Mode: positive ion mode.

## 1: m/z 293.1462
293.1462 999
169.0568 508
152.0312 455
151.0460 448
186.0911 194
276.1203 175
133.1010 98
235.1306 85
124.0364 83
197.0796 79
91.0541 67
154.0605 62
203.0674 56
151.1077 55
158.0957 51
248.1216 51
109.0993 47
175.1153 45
C13H22N2NaO4+; most likely C13H22N2O4 as [M+Na]+. No structure assigned. Class: Carboxylic acids and derivatives. Eluted at 205 s.
Assigned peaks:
- m/z 91.0541 C7H7+
- m/z 109.0993 C8H13+
- m/z 124.0364 C4H7NNaO2+
- m/z 133.1010 C10H13+
- m/z 151.0460 C5H8N2NaO2+
- m/z 151.1077 C8H16NaO+
- m/z 152.0312 C5H7NNaO3+
- m/z 158.0957 C11H12N+
- m/z 169.0568 C5H10N2NaO3+
- m/z 197.0796 C10H13O4+ loss of C3H9N2Na
- m/z 203.0674 C10H12NaO3+ loss of C3H10N2O
- m/z 293.1462 precursor

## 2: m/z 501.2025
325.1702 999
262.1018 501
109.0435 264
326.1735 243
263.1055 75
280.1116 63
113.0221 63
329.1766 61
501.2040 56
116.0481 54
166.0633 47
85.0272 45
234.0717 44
C26H30FN2O7+; most likely C26H29FN2O7 as [M+H]+. No structure assigned. Eluted at 231 s.
Candidates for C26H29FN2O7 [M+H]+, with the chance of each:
- CN(C)CCC=C(c1ccc(F)cc1)c1ccc(C#N)cc1COC1OC(C(=O)O)C(O)C(O)C1O (in silico) 0.09
- CCN(CCCC1(c2ccc(F)cc2)OCc2cc(C#N)ccc21)C1OC(C(=O)O)C(O)C(O)C1O (in silico) 0.03
- C[N+](C)(CCCC1(c2ccc(F)cc2)OCc2cc(C#N)ccc21)C1OC(C(=O)[O-])C(O)C(O)C1O (in silico) 0.03
- other 0.85
Assigned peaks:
- m/z 85.0272 C4H5O2+
- m/z 109.0435 C7H6F+
- m/z 113.0221 C5H5O3+
- m/z 116.0481 C8H6N+
- m/z 166.0633 C12H8N+
- m/z 262.1018 C18H13FN+
- m/z 280.1116 C18H15FNO+
- m/z 325.1702 C20H22FN2O+
- m/z 501.2040 precursor

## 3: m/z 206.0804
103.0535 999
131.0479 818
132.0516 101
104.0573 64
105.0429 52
The ion is C11H12NO3+. Class: Cinnamic acids and derivatives. Eluted at 185 s.
Assigned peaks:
- m/z 103.0535 C8H7+
- m/z 131.0479 C9H7O+ loss of C2H5NO2

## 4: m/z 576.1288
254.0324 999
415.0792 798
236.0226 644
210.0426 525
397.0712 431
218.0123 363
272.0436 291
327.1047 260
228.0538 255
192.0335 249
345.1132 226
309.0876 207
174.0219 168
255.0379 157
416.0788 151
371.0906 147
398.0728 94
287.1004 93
No annotation. Eluted at 76 s.

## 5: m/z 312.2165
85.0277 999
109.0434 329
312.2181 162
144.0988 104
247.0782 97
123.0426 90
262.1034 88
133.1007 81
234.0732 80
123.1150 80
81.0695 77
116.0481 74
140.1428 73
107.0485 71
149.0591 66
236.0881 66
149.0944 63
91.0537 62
The ion is C17H30NO4+. Class: Fatty Acyls. Eluted at 248 s.
Assigned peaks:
- m/z 81.0695 C6H9+
- m/z 85.0277 C4H5O2+
- m/z 91.0537 C7H7+
- m/z 107.0485 C7H7O+
- m/z 116.0481 C8H6N+
- m/z 123.0426 C7H7O2+
- m/z 123.1150 C9H15+
- m/z 133.1007 C10H13+
- m/z 140.1428 C9H18N+
- m/z 149.0591 C9H9O2+
- m/z 149.0944 C10H13O+

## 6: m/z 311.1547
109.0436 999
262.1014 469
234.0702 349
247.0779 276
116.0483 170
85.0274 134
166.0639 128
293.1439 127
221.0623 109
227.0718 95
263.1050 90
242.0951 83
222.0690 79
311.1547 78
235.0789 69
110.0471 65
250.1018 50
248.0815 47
Tentative: N-desmethyl-citalopram (C19H19FN2O, [M+H]+), CNCCCC1(c2ccc(F)cc2)OCc2cc(C#N)ccc21, or a close isomer. Eluted at 244 s.
Assigned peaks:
- m/z 109.0436 C7H6F+
- m/z 116.0483 C8H6N+
- m/z 221.0623 C15H8FN+•
- m/z 222.0690 C15H9FN+ loss of C4H11NO
- m/z 234.0702 C16H9FN+ loss of C3H11NO
- m/z 242.0951 C15H13FNO+ loss of C4H7N
- m/z 247.0779 C17H10FN+•
- m/z 250.1018 C17H13FN+ loss of C2H7NO
- m/z 262.1014 C18H13FN+ loss of CH7NO
- m/z 293.1439 C19H18FN2+ loss of H2O
- m/z 311.1547 precursor

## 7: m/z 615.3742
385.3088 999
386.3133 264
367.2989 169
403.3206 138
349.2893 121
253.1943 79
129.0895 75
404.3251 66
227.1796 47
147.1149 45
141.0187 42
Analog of Cholic acid glucuronide (CC(CCC(=O)O)C1CCC2C3C(O)CC4CC(OC5OC(C(=O)O)C(O)C(O)C5O)CCC4(C)C3CC(O)C12C); mass difference +30.0470, +C2H6. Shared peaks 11, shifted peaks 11. So [M+H]+ of C32H54O11. The link is tentative. Eluted at 280 s.
Assigned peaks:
- m/z 147.1149 C11H15+
- m/z 385.3088 C26H41O2+

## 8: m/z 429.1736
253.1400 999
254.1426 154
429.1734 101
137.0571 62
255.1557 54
The ion is C18H30NaO10+. Eluted at 212 s.
Assigned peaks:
- m/z 137.0571 C6H10NaO2+
- m/z 253.1400 C12H22NaO4+
- m/z 429.1734 precursor

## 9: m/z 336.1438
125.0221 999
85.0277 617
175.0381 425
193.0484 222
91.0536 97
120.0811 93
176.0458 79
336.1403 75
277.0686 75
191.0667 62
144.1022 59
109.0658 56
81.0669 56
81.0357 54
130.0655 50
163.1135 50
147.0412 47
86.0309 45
The ion is C17H22NO6+. Eluted at 197 s.
Assigned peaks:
- m/z 85.0277 C4H5O2+
- m/z 91.0536 C7H7+
- m/z 125.0221 C6H5O3+
- m/z 175.0381 C10H7O3+
- m/z 193.0484 C10H9O4+
- m/z 277.0686 C14H13O6+ loss of C3H9N
- m/z 336.1403 precursor

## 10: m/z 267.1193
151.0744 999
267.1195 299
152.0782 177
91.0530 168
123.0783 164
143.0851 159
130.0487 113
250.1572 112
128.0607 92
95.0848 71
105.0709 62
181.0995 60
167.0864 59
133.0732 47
C12H20NaO5+; most likely C12H20O5 as [M+Na]+. No structure assigned. This ion alone may not settle the call. Eluted at 218 s.
Assigned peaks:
- m/z 91.0530 C7H7+
- m/z 95.0848 C7H11+
- m/z 143.0851 C11H11+
- m/z 151.0744 C9H11O2+
- m/z 267.1195 precursor

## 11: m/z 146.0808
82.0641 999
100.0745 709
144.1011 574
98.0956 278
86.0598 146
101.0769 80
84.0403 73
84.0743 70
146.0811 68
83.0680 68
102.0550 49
C6H12NO3+; most likely C6H11NO3 as [M+H]+. No structure assigned. Eluted at 18 s.
Candidates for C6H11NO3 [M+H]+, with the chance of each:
- CN1CC(O)CC1C(=O)O 0.30
- O=C(O)C1CCC(O)CN1 0.09
- other 0.61
Assigned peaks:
- m/z 82.0641 C5H8N+ loss of CH2O2 + H2O
- m/z 86.0598 C4H8NO+ loss of C2H4O2
- m/z 100.0745 C5H10NO+ loss of CH2O2
- m/z 102.0550 C4H8NO2+ loss of C2H4O
- m/z 146.0811 precursor

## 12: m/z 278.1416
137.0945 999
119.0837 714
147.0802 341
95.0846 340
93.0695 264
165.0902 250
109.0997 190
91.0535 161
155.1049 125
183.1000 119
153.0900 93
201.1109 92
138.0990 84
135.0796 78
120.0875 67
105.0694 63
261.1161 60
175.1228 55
C12H24NO4S+; most likely C12H20O4S as [M+NH4]+. No structure assigned. Eluted at 178 s.
Assigned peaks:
- m/z 91.0535 C7H7+
- m/z 93.0695 C7H9+
- m/z 95.0846 C7H11+
- m/z 105.0694 C8H9+
- m/z 109.0997 C8H13+
- m/z 119.0837 C9H11+
- m/z 135.0796 C9H11O+
- m/z 137.0945 C9H13O+
- m/z 147.0802 C10H11O+
- m/z 153.0900 C9H13O2+
- m/z 155.1049 C9H15O2+
- m/z 165.0902 C10H13O2+
- m/z 183.1000 C10H15O3+ loss of C2H9NOS
- m/z 201.1109 C10H17O4+ loss of C2H7NS

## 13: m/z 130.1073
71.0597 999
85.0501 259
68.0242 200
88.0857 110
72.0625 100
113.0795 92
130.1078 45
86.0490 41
C4H12N5+; most likely C4H11N5 as [M+H]+. No structure assigned. Class: Organonitrogen compounds. Eluted at 16 s.
Assigned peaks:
- m/z 71.0597 C3H7N2+ loss of CH5N3
- m/z 88.0857 C3H10N3+ loss of CH2N2
- m/z 130.1078 precursor

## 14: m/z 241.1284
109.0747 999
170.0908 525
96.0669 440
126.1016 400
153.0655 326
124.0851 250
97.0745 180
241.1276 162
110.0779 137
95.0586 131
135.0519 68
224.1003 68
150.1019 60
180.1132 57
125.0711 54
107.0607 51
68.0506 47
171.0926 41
[M+H]+ of Anserine (C10H16N4O3); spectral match. n1cc(CC(NC(=O)CCN)C(=O)O)n(C)c1. Eluted at 13 s.
Assigned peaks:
- m/z 95.0586 C5H7N2+
- m/z 97.0745 C5H9N2+
- m/z 109.0747 C6H9N2+
- m/z 124.0851 C6H10N3+
- m/z 126.1016 C6H12N3+
- m/z 150.1019 C8H12N3+ loss of C2H5NO3
- m/z 153.0655 C7H9N2O2+ loss of C3H8N2O
- m/z 170.0908 C7H12N3O2+ loss of C3H5NO
- m/z 224.1003 C10H14N3O3+ loss of NH3
- m/z 241.1276 precursor

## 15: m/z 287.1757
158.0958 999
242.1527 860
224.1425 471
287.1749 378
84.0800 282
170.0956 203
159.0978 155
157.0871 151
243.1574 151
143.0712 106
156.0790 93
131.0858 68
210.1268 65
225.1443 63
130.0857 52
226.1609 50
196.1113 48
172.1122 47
The ion is C17H23N2O2+. Class: Carboxylic acids and derivatives. Eluted at 249 s.
Assigned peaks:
- m/z 84.0800 C5H10N+
- m/z 130.0857 C6H12NO2+
- m/z 143.0712 C10H9N+•
- m/z 156.0790 C11H10N+
- m/z 157.0871 C11H11N+•
- m/z 158.0958 C11H12N+
- m/z 170.0956 C12H12N+
- m/z 196.1113 C14H14N+ loss of C3H9NO2
- m/z 210.1268 C15H16N+ loss of C2H7NO2
- m/z 224.1425 C16H18N+ loss of CH5NO2
- m/z 242.1527 C16H20NO+ loss of CH3NO
- m/z 287.1749 precursor

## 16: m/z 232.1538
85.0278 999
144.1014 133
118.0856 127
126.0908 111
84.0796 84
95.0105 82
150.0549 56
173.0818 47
The ion is C11H22NO4+. Class: Fatty Acyls. Eluted at 29 s.
Assigned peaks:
- m/z 84.0796 C5H10N+
- m/z 85.0278 C4H5O2+
- m/z 118.0856 C5H12NO2+
- m/z 126.0908 C7H12NO+
- m/z 144.1014 C7H14NO2+ loss of C4H8O2

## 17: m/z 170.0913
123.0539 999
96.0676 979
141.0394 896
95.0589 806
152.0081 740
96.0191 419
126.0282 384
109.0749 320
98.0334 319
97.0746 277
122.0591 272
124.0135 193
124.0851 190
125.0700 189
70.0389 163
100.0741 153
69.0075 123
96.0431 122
C7H12N3O2+; most likely C7H11N3O2 as [M+H]+. No structure assigned. Eluted at 20 s.
Candidates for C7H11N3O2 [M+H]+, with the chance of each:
- 3-methylhistidine, Cn1cncc1CC(N)C(=O)O 0.23
- 1-Methyl-L-histidine, Cn1cnc(CC(N)C(=O)O)c1 0.06
- other 0.71
Assigned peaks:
- m/z 69.0075 C2HN2O+
- m/z 95.0589 C5H7N2+ loss of C2H5NO2
- m/z 96.0191 C3H2N3O+ loss of C4H10O
- m/z 96.0431 C5H6NO+ loss of C2H6N2O
- m/z 97.0746 C5H9N2+ loss of C2H3NO2
- m/z 98.0334 C3H4N3O+ loss of C4H8O
- m/z 100.0741 C5H10NO+ loss of C2H2N2O
- m/z 109.0749 C6H9N2+ loss of CH3NO2
- m/z 123.0539 C6H7N2O+ loss of CH5NO
- m/z 124.0851 C6H10N3+ loss of CH2O2
- m/z 125.0700 C6H9N2O+ loss of CH3NO
- m/z 126.0282 C4H4N3O2+ loss of C3H8

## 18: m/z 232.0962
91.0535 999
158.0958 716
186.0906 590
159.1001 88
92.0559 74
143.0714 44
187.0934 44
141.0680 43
C13H14NO3+; most likely C13H13NO3 as [M+H]+. No structure assigned. Eluted at 207 s.
Candidates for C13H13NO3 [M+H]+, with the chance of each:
- O=C(O)C(Cc1ccccc1)N1CC=CC1=O (in silico) 0.09
- O=C(O)C1CCC(=O)N1C=Cc1ccccc1 (in silico) 0.04
- 1-benzyl-3-oxa-8-azabicyclo[3.2.1]octane-2,4-dione, O=C1OC(=O)C2(Cc3ccccc3)CCC1N2 0.04
- other 0.83
Assigned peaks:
- m/z 91.0535 C7H7+
- m/z 141.0680 C11H9+ loss of C2H5NO3
- m/z 158.0958 C11H12N+ loss of C2H2O3
- m/z 186.0906 C12H12NO+ loss of CH2O2

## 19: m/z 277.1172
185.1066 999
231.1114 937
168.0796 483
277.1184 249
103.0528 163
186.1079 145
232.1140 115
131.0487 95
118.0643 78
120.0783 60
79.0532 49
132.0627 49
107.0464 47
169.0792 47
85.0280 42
C14H17N2O4+; most likely C14H16N2O4 as [M+H]+. No structure assigned. Eluted at 47 s.
Candidates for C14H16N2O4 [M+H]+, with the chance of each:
- N#CCCC(NC(Cc1ccccc1)C(=O)O)C(=O)O (in silico) 0.16
- other 0.84
Assigned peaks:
- m/z 79.0532 C6H7+
- m/z 85.0280 C4H5O2+
- m/z 103.0528 C8H7+
- m/z 118.0643 C8H8N+
- m/z 131.0487 C9H7O+
- m/z 168.0796 C12H10N+
- m/z 185.1066 C12H13N2+ loss of C2H4O4
- m/z 231.1114 C13H15N2O2+ loss of CH2O2
- m/z 277.1184 precursor

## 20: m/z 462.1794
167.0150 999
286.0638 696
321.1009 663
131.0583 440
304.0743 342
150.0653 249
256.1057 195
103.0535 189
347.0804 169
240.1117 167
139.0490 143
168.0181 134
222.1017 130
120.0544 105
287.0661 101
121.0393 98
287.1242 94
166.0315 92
C21H28N5O5S+; most likely C21H27N5O5S as [M+H]+. No structure assigned. Class: Benzene and substituted derivatives. Eluted at 216 s.
Candidates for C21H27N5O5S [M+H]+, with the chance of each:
- 4-trans-Hydroxyglipizide, Cc1cnc(C(=O)NCCc2ccc(S(=O)(=O)NC(=O)NC3CCC(O)CC3)cc2)cn1 0.48
- 3-cis-Hydroxyglipizide, Cc1cnc(C(=O)NCCc2ccc(S(=O)(=O)NC(=O)NC3CCCC(O)C3)cc2)cn1 0.16
- other 0.36
Assigned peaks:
- m/z 103.0535 C8H7+
- m/z 120.0544 C6H6N3+
- m/z 121.0393 C6H5N2O+
- m/z 131.0583 C8H7N2+
- m/z 139.0490 C6H7N2O2+
- m/z 150.0653 C7H8N3O+
- m/z 166.0315 C8H8NOS+
- m/z 167.0150 C8H7O2S+
- m/z 222.1017 C14H12N3+

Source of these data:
Species: Homo sapiens
Instrument: maXis
Study design: Human urine from 10 individuals was aliquoted in biological triplicates and stored under five different conditions. The study compares how storage method affects the urine metabolome.
Run details: treatment: flash freeze; material: urine
Study: Urine Storage Study 5.16.22
